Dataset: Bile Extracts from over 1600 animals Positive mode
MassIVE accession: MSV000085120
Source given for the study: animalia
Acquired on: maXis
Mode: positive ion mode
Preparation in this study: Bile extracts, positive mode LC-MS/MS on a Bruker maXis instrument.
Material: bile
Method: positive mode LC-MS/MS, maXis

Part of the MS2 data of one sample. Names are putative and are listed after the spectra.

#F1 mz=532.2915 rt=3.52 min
126.0223 26 C2H8NO3S+
183.1127 20
184.0726 26
197.1317 25 C15H17+
208.0674 43
209.1336 45 C16H17+
211.1526 27 C13H23S+
225.1528 20 C16H19N+•
227.1457 45 C13H23OS+
253.1595 24 C18H21O+
317.1940 21
317.2225 41
318.2230 19
333.2178 26
335.2381 100 C24H31O+
336.2362 26
351.2295 27
460.2504 44 C26H38NO4S+ (loss of H8O4)
#F2 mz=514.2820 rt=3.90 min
126.0244 68
157.1042 25 C9H17S+
159.1190 22
185.1338 22 C14H17+
199.1495 32 C15H19+
208.0658 59
209.1326 52 C16H17+
211.1508 27 C13H23S+
213.1642 30 C16H21+
227.1436 57 C16H19O+
229.1579 21 C16H21O+
319.2393 36
335.2375 35 C24H31O+
337.2519 99 C24H33O+
338.2505 19 C20H36NOS+
460.2512 20 C26H38NO4S+ (loss of 3 H2O)
462.2637 100
463.2723 24
#F3 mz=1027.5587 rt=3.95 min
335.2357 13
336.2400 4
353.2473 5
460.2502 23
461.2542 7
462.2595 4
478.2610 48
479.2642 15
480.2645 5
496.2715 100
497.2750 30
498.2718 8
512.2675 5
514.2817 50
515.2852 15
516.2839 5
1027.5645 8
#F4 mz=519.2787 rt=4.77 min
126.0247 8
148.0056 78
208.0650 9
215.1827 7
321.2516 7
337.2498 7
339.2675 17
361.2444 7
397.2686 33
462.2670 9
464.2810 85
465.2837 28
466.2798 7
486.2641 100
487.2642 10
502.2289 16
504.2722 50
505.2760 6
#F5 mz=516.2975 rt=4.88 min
126.0242 63
159.1238 25
161.1342 23
184.0750 69
199.1500 29 C15H19+
201.1662 25 C12H25S+
208.0688 62
209.1319 45 C16H17+
211.1499 24 C16H19+
213.1666 44 C13H25S+
227.1395 62
319.2425 51 C24H31+
337.2528 93 C24H33O+
338.2554 32
339.2602 24
462.2630 100
463.2661 29
464.2812 90

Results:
F1 (532.2915): Ion C26H46NO8S+, likely [M+H]+ of C26H45NO8S; structure open. Class: Steroids and steroid derivatives.
Chance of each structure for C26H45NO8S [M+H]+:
CC(CCC(=O)NCCS(=O)(=O)O)C1CCC2(O)C3C(O)CC4CC(O)CC(O)C4(C)C3CCC12C: 0.04
CC(CCC(=O)NCCS(=O)(=O)O)C1CCC2C3C(O)C(O)C4CC(O)CCC4(C)C3CC(O)C12C (in silico): 0.03
CC(CCC(=O)NCCS(=O)(=O)O)C1CCC2C3C(O)CC4CC(O)CC(O)C4(C)C3CC(O)C12C (in silico): 0.03
not listed: 0.90
F2 (514.2820): Ion formula C26H44NO7S+; adduct and structure open. Class: Steroids and steroid derivatives.
F3 (1027.5587): Ion formula C52H87N2O14S2+; adduct and structure open. Class: Steroids and steroid derivatives.
F4 (519.2787): No confident match or formula.
F5 (516.2975): Level 3: C26H45NO7S | [M+H]+ | Taurocholic acid or isomer | CC(CCC(O)=NCCS(=O)(=O)O)C1CCC2C3C(O)CC4CC(O)CCC4(C)C3CC(O)C12C Alternative with the same formula: CC(CCC(=O)NCCS(=O)(=O)O)C1C(O)CC2C3C(O)CC4CC(O)CCC4(C)C3CCC21C. Belongs to Steroids and steroid derivatives.
